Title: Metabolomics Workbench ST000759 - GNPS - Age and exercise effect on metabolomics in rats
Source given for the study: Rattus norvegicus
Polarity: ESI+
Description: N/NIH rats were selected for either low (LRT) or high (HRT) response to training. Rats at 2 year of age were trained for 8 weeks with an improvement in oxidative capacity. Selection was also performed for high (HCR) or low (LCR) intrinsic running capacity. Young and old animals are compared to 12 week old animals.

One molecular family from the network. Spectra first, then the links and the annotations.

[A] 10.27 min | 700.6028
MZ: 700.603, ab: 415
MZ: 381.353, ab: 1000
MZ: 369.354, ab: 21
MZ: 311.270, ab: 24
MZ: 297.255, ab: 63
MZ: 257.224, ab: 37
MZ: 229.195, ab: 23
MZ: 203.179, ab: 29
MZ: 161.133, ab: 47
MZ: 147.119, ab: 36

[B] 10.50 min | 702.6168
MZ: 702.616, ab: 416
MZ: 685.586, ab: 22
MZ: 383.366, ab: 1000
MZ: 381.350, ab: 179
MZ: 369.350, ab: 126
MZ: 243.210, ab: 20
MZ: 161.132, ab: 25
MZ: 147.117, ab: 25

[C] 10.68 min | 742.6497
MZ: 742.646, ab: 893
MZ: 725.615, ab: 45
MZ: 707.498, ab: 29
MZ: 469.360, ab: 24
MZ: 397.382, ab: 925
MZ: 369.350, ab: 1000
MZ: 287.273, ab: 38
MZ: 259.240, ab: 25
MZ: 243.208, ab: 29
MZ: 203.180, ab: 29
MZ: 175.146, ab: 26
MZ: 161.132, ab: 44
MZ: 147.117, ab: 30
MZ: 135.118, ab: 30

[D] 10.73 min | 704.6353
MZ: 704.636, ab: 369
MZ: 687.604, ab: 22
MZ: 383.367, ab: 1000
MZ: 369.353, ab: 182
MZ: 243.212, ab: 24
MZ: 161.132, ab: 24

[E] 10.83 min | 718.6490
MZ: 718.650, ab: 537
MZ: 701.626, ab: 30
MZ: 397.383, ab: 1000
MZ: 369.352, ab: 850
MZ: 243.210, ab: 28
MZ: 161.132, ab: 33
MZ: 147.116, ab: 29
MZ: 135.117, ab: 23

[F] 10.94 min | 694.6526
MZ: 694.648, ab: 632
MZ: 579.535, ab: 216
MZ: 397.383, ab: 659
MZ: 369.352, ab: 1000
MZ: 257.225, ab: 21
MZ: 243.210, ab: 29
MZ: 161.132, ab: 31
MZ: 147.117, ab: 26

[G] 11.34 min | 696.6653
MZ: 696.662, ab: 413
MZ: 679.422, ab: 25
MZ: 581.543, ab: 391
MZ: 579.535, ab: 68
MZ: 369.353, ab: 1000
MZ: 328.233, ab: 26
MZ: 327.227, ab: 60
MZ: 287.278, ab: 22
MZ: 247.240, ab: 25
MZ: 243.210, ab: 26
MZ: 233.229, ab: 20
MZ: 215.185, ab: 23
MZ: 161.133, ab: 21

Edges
C - E: 24.001 (+C2)
E - D: 14.014 (+CH2)
E - F: 23.996 (+C2)
D - B: 2.018 (+H2)
G - F: 2.013 (+H2)
B - A: 2.014 (+H2)

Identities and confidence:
E: CE 22:4, C49H80O2, [M+NH4]+; cholesteryl ester by its class-specific fragments. The chain is known only by its carbons and double bonds.
C: Peaks explained: 397.382 C29H49+, 369.350 C27H45+, 161.132 C12H17+. CE 24:6, C51H80O2, [M+NH4]+; cholesteryl ester by its class-specific fragments.
D: Ion formula C48H82NO2+; adduct and structure open. Class: Steroids and steroid derivatives.
F: Ion formula C47H84NO2+; adduct and structure open.
B: Ion formula C48H80NO2+; adduct and structure open. Class: Steroids and steroid derivatives.
G: CE 20:1, C47H82O2, [M+NH4]+; cholesteryl ester by its class-specific fragments.
A: Ion formula C48H78NO2+; adduct and structure open.
